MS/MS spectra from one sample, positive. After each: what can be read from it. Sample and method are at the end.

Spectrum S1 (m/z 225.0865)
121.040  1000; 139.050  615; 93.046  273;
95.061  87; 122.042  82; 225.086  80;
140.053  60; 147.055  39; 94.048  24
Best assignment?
C10H13N2O4+; most likely C10H12N2O4 as [M+H]+. No structure assigned. (p = 0.99). tR 25 s.
Possible structures for C10H12N2O4 [M+H]+ (probability): CC(CC(=O)O)OC(=O)C=Cc1c[nH]cn1 (in silico), p=0.16; 3-[1-(1-acetyloxyethyl)imidazol-4-yl]prop-2-enoic acid, CC(=O)OC(C)n1cnc(C=CC(=O)O)c1, p=0.07; O=C(O)CCCOC(=O)C=Cc1c[nH]cn1 (in silico), p=0.03; not listed, p=0.74
Assigned peaks: 121.040 C6H5N2O+; 139.050 C6H7N2O2+ loss of C4H6O2; 225.086 C10H13N2O4+ precursor

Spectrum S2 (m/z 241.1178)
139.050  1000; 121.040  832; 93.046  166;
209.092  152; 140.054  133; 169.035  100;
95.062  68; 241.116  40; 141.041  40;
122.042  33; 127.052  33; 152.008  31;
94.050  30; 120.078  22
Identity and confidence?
C11H17N2O4+; most likely C11H16N2O4 as [M+H]+. No structure assigned. (p = 0.95). tR 26 s.
Assigned peaks: 121.040 C6H5N2O+; 139.050 C6H7N2O2+; 209.092 C10H13N2O3+ loss of CH4O; 241.116 C11H17N2O4+ precursor

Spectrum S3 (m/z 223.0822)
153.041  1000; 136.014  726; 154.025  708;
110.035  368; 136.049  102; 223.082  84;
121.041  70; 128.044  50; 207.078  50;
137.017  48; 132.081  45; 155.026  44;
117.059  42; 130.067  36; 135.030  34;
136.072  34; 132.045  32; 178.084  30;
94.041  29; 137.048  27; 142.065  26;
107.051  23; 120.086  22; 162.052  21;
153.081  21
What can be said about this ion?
C9H11N4O3+; most likely C9H10N4O3 as [M+H]+. No structure assigned. Likely class: Imidazopyrimidines. (p = 0.98). tR 29 s.
Assigned peaks: 110.035 C4H4N3O+; 153.041 C5H5N4O2+ loss of C4H6O; 154.025 C5H4N3O3+ loss of C4H7N; 223.082 C9H11N4O3+ precursor

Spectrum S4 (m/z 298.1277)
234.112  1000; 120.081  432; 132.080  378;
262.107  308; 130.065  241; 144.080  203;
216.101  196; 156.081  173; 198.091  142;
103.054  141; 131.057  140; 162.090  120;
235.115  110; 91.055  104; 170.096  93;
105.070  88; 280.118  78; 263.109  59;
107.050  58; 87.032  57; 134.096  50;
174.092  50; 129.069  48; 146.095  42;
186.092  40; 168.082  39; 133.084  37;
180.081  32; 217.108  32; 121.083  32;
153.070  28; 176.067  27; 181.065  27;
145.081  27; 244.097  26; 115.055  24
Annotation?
C14H20NO6+; most likely C14H19NO6 as [M+H]+. No structure assigned. (p = 0.99). tR 31 s.
Possible structures for C14H19NO6 [M+H]+ (probability): O=C(O)C(Cc1ccccc1)NCC1(O)OCC(O)C1O, p=0.28; O=CC(NC(Cc1ccccc1)C(=O)O)C(O)C(O)CO (in silico), p=0.05; O=C(O)C(Cc1ccccc1)N=CC(O)C(O)C(O)CO (in silico), p=0.03; not listed, p=0.64
Assigned peaks: 91.055 C7H7+; 103.054 C8H7+; 105.070 C8H9+; 107.050 C7H7O+; 120.081 C8H10N+; 129.069 C10H9+; 130.065 C9H8N+; 132.080 C9H10N+; 134.096 C9H12N+; 144.080 C10H10N+; 156.081 C11H10N+; 162.090 C10H12NO+; 170.096 C12H12N+; 198.091 C13H12NO+; 234.112 C13H16NO3+ loss of CH2O2 + H2O; 262.107 C14H16NO4+ loss of 2 H2O; 280.118 C14H18NO5+ loss of H2O

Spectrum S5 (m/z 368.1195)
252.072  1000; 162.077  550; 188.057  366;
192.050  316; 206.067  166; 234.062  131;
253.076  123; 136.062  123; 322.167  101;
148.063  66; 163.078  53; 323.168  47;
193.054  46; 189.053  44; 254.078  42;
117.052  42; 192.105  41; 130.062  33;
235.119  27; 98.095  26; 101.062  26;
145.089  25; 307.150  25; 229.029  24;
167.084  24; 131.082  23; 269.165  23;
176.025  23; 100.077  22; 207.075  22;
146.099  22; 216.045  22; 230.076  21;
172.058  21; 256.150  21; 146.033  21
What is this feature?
C14H18N5O7+; most likely C14H17N5O7 as [M+H]+. No structure assigned. (p = 0.95). tR 42 s.
Possible structures for C14H17N5O7 [M+H]+ (probability): O=C(O)CC(Nc1ncnc2c1ncn2C1CC(O)C(CO)O1)C(=O)O (in silico), p=0.21; not listed, p=0.79
Assigned peaks: 136.062 C5H6N5+; 162.077 C7H8N5+; 188.057 C8H6N5O+; 206.067 C8H8N5O2+; 252.072 C9H10N5O4+

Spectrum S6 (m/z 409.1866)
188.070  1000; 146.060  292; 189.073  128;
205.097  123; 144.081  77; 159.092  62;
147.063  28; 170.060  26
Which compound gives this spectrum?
Composition C22H25N4O4+; not identified further. (p = 0.99). tR 50 s.
Possible structures for C11H12N2O2 [2M+H]+ (probability): Tryptophan, NC(Cc1c[nH]c2ccccc12)C(=O)O, p=0.30; not listed, p=0.70
Assigned peaks: 144.081 C10H10N+; 146.060 C9H8NO+; 159.092 C10H11N2+; 188.070 C11H10NO2+; 205.097 C11H13N2O2+

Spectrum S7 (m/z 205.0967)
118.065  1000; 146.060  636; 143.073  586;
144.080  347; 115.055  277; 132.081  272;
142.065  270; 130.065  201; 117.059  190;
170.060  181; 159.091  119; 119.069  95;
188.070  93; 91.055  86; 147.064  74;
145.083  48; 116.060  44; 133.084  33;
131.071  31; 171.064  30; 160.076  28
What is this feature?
C11H12N2O2, seen as [M+H]+. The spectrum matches Tryptophan, NC(Cc1c[nH]c2ccccc12)C(=O)O (MSI level 2). tR 52 s.
Assigned peaks: 115.055 C9H7+ loss of C2H6N2O2; 118.065 C8H8N+ loss of C3H5NO2; 130.065 C9H8N+ indolylmethyl (quinolinium); 132.081 C9H10N+ loss of C2H3NO2; 142.065 C10H8N+ loss of CH5NO2; 143.073 C10H9N+•; 144.080 C10H10N+ loss of CH3NO2; 146.060 C9H8NO+ loss of C2H5NO; 159.091 C10H11N2+ tryptophan immonium; 170.060 C11H8NO+ loss of H2O + NH3; 188.070 C11H10NO2+ loss of NH3

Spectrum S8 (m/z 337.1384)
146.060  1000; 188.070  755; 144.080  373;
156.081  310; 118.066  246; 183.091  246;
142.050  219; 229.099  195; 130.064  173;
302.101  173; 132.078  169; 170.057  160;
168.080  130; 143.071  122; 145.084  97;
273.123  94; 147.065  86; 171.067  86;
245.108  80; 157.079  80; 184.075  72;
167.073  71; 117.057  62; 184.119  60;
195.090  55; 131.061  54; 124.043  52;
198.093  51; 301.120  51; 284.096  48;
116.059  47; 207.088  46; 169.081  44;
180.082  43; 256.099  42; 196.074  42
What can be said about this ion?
C16H21N2O6+; most likely C16H20N2O6 as [M+H]+. No structure assigned. (p = 0.96). tR 53 s.
Possible structures for C16H20N2O6 [M+H]+ (probability): NC(Cc1cn(C2OCC(O)C(O)C2O)c2ccccc12)C(=O)O, p=0.11; NC(Cc1cn(C2OC(CO)C(O)C2O)c2ccccc12)C(=O)O (in silico), p=0.09; O=C(O)C1Cc2c([nH]c3ccccc23)C(C(O)C(O)C(O)CO)N1, p=0.08; NC(Cc1c(C2OCC(O)C(O)C2O)[nH]c2ccccc12)C(=O)O, p=0.07; not listed, p=0.65
Assigned peaks: 130.064 C9H8N+; 131.061 C8H7N2+; 142.050 C6H8NO3+; 144.080 C10H10N+; 146.060 C9H8NO+; 156.081 C11H10N+; 168.080 C12H10N+; 170.057 C8H10O4+•; 183.091 C12H11N2+; 184.075 C12H10NO+; 188.070 C11H10NO2+; 273.123 C15H17N2O3+ loss of CH2O2 + H2O; 302.101 C16H16NO5+ loss of H2O + NH3

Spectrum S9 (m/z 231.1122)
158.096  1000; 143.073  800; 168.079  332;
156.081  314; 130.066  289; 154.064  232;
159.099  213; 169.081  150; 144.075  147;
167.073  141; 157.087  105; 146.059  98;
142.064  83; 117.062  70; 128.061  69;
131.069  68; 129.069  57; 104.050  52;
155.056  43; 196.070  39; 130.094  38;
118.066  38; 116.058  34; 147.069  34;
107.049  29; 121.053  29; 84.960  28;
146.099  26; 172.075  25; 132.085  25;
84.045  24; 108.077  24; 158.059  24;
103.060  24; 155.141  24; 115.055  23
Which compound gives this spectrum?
Tetrahydroharman-3-carboxylic acid, CC1NC(C(=O)O)Cc2c1[nH]c1ccccc21 or a close isomer (C13H14N2O2, [M+H]+). (p = 0.93). tR 100 s.
Possible structures for C13H14N2O2 [M+H]+ (probability): Tetrahydroharman-3-carboxylic acid, CC1NC(C(=O)O)Cc2c1[nH]c1ccccc21, p=0.47; CC1c2c([nH]c3ccccc23)CNC1C(=O)O, p=0.04; not listed, p=0.49
Assigned peaks: 104.050 C7H6N+; 129.069 C10H9+; 130.066 C9H8N+; 143.073 C10H9N+•; 154.064 C11H8N+ loss of C2H7NO2; 156.081 C11H10N+ loss of C2H5NO2; 158.096 C11H12N+ loss of C2H3NO2; 167.073 C12H9N+•

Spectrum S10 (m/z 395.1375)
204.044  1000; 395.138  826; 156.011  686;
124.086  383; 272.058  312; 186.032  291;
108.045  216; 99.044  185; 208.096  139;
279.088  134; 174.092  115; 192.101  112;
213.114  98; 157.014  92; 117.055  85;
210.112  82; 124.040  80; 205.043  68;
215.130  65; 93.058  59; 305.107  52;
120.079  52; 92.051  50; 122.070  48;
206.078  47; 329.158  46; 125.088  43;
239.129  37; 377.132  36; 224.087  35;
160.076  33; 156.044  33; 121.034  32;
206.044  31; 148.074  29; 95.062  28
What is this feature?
C17H23N4O5S+; most likely C17H22N4O5S as [M+H]+. No structure assigned. (p = 0.94). tR 160 s.
Possible structures for C17H22N4O5S [M+H]+ (probability): Cc1cc(C)nc(NS(=O)(=O)c2ccc(NC3CC(O)C(CO)O3)cc2)n1 (in silico), p=0.17; not listed, p=0.83
Assigned peaks: 99.044 C5H7O2+; 108.045 C6H6NO+; 117.055 C5H9O3+; 122.070 C6H8N3+; 124.040 C6H6NO2+; 124.086 C6H10N3+; 156.011 C6H6NO2S+; 174.092 C11H12NO+; 186.032 C11H6O3+•; 205.043 C10H9N2OS+; 208.096 C11H14NO3+; 210.112 C11H16NO3+; 213.114 C12H13N4+; 215.130 C12H15N4+; 272.058 C11H14NO5S+; 395.138 C17H23N4O5S+ precursor

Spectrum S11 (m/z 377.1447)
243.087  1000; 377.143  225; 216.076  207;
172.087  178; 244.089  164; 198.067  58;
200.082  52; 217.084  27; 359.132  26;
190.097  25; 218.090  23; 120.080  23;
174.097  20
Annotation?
C17H20N4O6, [M+H]+: Riboflavin or an isomer (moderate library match). Cc1cc2nc3c(O)nc(=O)nc-3n(CC(O)C(O)C(O)CO)c2cc1C. tR 167 s.
Assigned peaks: 172.087 C10H10N3+; 190.097 C10H12N3O+; 198.067 C11H8N3O+; 200.082 C11H10N3O+; 216.076 C11H10N3O2+; 243.087 C12H11N4O2+; 377.143 C17H21N4O6+ precursor

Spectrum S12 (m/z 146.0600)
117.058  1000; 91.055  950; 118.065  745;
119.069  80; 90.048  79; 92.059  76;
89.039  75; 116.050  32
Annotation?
Composition C9H8NO+; not identified further. (p = 1.00). tR 188 s.
Assigned peaks: 89.039 C7H5+ loss of C2H3NO; 117.058 C8H7N+•; 118.065 C8H8N+ loss of CO

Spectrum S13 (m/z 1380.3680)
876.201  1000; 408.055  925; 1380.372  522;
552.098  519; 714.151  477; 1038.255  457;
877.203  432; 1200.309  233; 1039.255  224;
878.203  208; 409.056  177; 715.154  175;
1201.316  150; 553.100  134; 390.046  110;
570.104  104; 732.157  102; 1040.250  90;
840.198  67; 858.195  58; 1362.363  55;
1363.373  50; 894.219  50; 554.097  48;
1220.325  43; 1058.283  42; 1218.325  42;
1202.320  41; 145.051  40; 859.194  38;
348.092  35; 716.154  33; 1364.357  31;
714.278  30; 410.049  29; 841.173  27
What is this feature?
No annotation. tR 193 s.

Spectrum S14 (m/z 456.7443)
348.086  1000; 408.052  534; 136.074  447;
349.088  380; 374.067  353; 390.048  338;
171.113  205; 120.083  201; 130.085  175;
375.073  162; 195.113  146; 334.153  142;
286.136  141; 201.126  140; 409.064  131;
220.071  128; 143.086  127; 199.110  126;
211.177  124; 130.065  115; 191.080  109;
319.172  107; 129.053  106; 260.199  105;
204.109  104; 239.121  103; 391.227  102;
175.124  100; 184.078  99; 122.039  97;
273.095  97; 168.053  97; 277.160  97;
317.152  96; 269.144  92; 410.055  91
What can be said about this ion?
No confident match or formula. tR 199 s.

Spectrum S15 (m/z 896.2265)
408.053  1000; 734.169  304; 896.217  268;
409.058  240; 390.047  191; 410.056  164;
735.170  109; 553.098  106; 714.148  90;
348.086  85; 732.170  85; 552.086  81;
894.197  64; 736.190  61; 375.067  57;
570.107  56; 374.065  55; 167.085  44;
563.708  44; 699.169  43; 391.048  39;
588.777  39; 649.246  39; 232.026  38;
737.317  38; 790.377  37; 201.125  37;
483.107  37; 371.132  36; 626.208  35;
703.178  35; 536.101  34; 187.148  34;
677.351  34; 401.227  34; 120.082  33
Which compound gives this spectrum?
No annotation. tR 200 s.

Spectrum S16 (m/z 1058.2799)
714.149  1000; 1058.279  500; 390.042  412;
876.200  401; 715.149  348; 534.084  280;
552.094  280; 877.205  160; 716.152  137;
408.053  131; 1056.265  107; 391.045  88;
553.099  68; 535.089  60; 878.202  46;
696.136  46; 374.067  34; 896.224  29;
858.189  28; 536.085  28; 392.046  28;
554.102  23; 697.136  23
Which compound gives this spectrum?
Unassigned. tR 203 s.

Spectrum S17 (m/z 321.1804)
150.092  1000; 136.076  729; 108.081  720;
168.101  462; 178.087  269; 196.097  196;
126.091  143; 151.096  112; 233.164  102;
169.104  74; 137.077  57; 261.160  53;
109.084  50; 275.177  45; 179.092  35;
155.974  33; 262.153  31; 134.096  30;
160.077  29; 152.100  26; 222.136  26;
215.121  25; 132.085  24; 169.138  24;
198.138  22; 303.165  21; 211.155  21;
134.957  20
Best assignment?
C17H25N2O4+; most likely C17H24N2O4 as [M+H]+. No structure assigned. (p = 0.88). tR 237 s.
Assigned peaks: 108.081 C7H10N+; 126.091 C7H12NO+; 136.076 C8H10NO+; 150.092 C9H12NO+; 168.101 C9H14NO2+; 178.087 C10H12NO2+; 196.097 C10H14NO3+; 233.164 C14H21N2O+ loss of C3H4O3; 261.160 C15H21N2O2+ loss of C2H4O2

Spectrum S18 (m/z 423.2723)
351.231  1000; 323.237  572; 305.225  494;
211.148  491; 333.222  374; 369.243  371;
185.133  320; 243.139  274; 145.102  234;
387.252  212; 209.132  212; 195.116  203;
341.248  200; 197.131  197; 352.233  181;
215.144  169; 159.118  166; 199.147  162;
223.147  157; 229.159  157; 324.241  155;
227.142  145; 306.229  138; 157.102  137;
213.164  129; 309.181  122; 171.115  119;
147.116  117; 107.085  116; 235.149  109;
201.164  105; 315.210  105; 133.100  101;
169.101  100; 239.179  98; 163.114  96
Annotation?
C24H39O6+; most likely C24H38O6 as [M+H]+. No structure assigned. (p = 0.95). tR 246 s.
Possible structures for C24H38O6 [M+H]+ (probability): CC(CCC(=O)O)C1CCC2C3C(=O)C(O)C4CC(O)CCC4(C)C3CC(O)C12C, p=0.09; CC(CCC(=O)O)C1CCC2C3C(O)CC4CC(O)CCC4(C)C3C(=O)C(O)C12C, p=0.08; not listed, p=0.83
Assigned peaks: 107.085 C8H11+; 133.100 C10H13+; 145.102 C11H13+; 147.116 C11H15+; 159.118 C12H15+; 169.101 C13H13+; 185.133 C14H17+; 195.116 C15H15+; 199.147 C15H19+; 201.164 C15H21+; 209.132 C16H17+; 211.148 C16H19+; 213.164 C16H21+; 215.144 C15H19O+; 223.147 C17H19+; 227.142 C16H19O+; 229.159 C16H21O+; 305.225 C23H29+; 323.237 C23H31O+; 333.222 C24H29O+ loss of H10O5; 341.248 C23H33O2+ loss of CH6O4; 351.231 C24H31O2+ loss of H8O4; 369.243 C24H33O3+ loss of 3 H2O; 387.252 C24H35O4+ loss of 2 H2O

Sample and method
Organism: Mus musculus
Mass spectrometer: impact
Method: C18 RP-UHPLC, Bruker Maxis Impact, positive ESI
Health: healthy
Material: caecum tissue
Extract: methanol-water (1:1)
Project: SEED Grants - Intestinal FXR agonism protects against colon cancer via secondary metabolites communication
